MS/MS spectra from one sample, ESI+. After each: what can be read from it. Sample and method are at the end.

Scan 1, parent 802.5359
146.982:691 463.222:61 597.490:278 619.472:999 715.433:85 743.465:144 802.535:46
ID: Ion C44H78NNaO8P+, likely [M+Na]+ of C44H78NO8P; structure open. Class: Glycerophospholipids. Confidence 0.97. It comes off at 8.5 min.
Assigned peaks: 802.535: C44H78NNaO8P+ precursor; 619.472: C41H63O4+; 597.490: C42H63NO+•; 463.222: C23H37NaO6P+; 146.982: C2H5NaO4P+

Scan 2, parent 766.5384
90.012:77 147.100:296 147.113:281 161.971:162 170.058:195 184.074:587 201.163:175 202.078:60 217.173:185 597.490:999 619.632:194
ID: The ion is C43H77NO8P+. Class: Glycerophospholipids. Confidence 0.93. It comes off at 8.6 min.
Assigned peaks: 597.490: C42H63NO+•; 201.163: C15H21+; 184.074: C5H15NO4P+; 170.058: C4H13NO4P+; 161.971: C4H3O5P+•

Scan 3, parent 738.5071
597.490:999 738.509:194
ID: phosphatidylethanolamine; PE 36:5; C41H72NO8P; [M+H]+. It comes off at 8.6 min.

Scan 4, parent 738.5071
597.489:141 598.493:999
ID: Ion C41H73NO8P+, likely [M+H]+ of C41H72NO8P; structure open. Class: Glycerophospholipids. Confidence 0.94. It comes off at 8.6 min.
Assigned peaks: 598.493: C35H69NO4P+

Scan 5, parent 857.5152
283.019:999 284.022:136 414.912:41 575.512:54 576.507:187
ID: Ion C43H79NaO13P+, likely [M+Na]+ of C43H79O13P; structure open. Class: Glycerophospholipids. Confidence 0.97. It comes off at 8.6 min.
Assigned peaks: 283.019: C6H13NaO9P+

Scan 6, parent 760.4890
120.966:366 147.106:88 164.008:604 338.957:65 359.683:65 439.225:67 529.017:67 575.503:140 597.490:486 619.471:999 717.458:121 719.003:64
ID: Ion C41H72NNaO8P+, likely [M+Na]+ of C41H72NO8P; structure open. Class: Glycerophospholipids. Confidence 0.94. It comes off at 8.5 min.
Assigned peaks: 619.471: C37H66NO4P+•; 575.503: C37H67O4+; 439.225: C23H36O6P+; 164.008: C2H8NNaO4P+

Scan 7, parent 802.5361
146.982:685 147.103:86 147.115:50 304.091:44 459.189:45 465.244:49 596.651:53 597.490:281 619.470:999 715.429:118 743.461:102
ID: Ion C44H78NNaO8P+, likely [M+Na]+ of C44H78NO8P; structure open. Class: Glycerophospholipids. Confidence 0.96. It comes off at 8.6 min.
Assigned peaks: 743.461: C41H69NaO8P+; 715.429: C39H65NaO8P+; 597.490: C42H63NO+•; 459.189: C23H33NaO6P+; 304.091: C10H20NNaO6P+; 146.982: C2H5NaO4P+

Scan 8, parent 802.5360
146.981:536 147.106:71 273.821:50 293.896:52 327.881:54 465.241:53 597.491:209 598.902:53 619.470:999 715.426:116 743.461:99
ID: Ion C44H78NNaO8P+, likely [M+Na]+ of C44H78NO8P; structure open. Class: Glycerophospholipids. Confidence 0.95. It comes off at 8.7 min.
Assigned peaks: 743.461: C41H69NaO8P+; 597.491: C42H63NO+•; 146.981: C2H5NaO4P+

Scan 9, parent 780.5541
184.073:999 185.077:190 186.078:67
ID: [M+H]+ of PC 36:5, C44H78NO8P (rule-based lipid annotation). It comes off at 8.8 min.
Assigned peaks: 184.073: C5H15NO4P+

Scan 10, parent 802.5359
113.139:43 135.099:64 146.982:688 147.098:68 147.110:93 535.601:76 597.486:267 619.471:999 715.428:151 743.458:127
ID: Ion C44H78NNaO8P+, likely [M+Na]+ of C44H78NO8P; structure open. Class: Glycerophospholipids. Confidence 0.96. It comes off at 8.7 min.
Assigned peaks: 715.428: C39H65NaO8P+; 619.471: C41H63O4+; 146.982: C2H5NaO4P+

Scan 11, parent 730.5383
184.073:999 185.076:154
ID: phosphatidylcholine; PC 32:2; C40H76NO8P; [M+H]+. It comes off at 8.9 min.
Assigned peaks: 184.073: C5H15NO4P+

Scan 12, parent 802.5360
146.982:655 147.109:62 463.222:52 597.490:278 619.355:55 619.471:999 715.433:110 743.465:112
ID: Ion C44H78NNaO8P+, likely [M+Na]+ of C44H78NO8P; structure open. Class: Glycerophospholipids. Confidence 0.96. It comes off at 8.6 min.
Assigned peaks: 619.471: C41H63O4+; 597.490: C42H63NO+•; 463.222: C23H37NaO6P+; 146.982: C2H5NaO4P+

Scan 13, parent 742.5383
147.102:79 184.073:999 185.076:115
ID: The ion is C41H77NO8P+. Class: Glycerophospholipids. Confidence 0.97. It comes off at 8.8 min.
Assigned peaks: 184.073: C5H15NO4P+; 147.102: C7H15O3+

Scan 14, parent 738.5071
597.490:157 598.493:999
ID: The ion is C41H73NO8P+. Class: Glycerophospholipids. Confidence 0.95. It comes off at 8.5 min.
Assigned peaks: 598.493: C39H66O4+•

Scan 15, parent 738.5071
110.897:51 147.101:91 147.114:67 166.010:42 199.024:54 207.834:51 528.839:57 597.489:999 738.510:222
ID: Lipid: PE 36:5 (C41H72NO8P, [M+H]+). It comes off at 8.8 min.
Assigned peaks: 738.510: C41H73NO8P+ precursor; 147.101: C7H15O3+

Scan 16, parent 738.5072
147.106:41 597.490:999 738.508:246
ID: Level 3: PE 36:5 | C41H72NO8P | [M+H]+. Only the total of carbons and double bonds is known. It comes off at 8.7 min.

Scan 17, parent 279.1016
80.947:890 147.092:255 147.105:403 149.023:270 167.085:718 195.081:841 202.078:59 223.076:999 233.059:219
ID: The ion is C18H15O3+. Confidence 0.99. It comes off at 8.7 min.
Assigned peaks: 233.059: C16H9O2+; 223.076: C15H11O2+; 195.081: C14H11O+; 167.085: C13H11+; 149.023: C8H5O3+
Possible structures for C18H14O3 [M+H]+ (probability): 24% 2-ethoxy-3-phenylnaphthalene-1,4-dione, CCOC1=C(c2ccccc2)C(=O)c2ccccc2C1=O; 76% not listed

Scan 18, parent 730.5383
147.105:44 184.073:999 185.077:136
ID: Lipid: PC 32:2 (C40H76NO8P, [M+H]+). It comes off at 8.8 min.
Assigned peaks: 184.073: C5H15NO4P+

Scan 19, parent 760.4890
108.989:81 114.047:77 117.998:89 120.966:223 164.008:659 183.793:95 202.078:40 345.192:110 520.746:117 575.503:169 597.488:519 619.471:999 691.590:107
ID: Ion C41H72NNaO8P+, likely [M+Na]+ of C41H72NO8P; structure open. Class: Glycerophospholipids. Confidence 0.93. It comes off at 8.6 min.
Assigned peaks: 619.471: C37H66NO4P+•; 597.488: C39H65O4+; 575.503: C37H67O4+; 164.008: C2H8NNaO4P+; 108.989: C3H2NaO3+

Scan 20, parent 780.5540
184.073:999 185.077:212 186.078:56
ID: [M+H]+ of PC 36:5, C44H78NO8P (rule-based lipid annotation). It comes off at 8.9 min.
Assigned peaks: 184.073: C5H15NO4P+

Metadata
Acquired on: Orbitrap ID-X
Run type: pooled QC
Method: reverse phase, positive mode, MS/MS without DDA, Orbitrap ID-X
Dataset: Komagataella phaffii lipids RP IDX
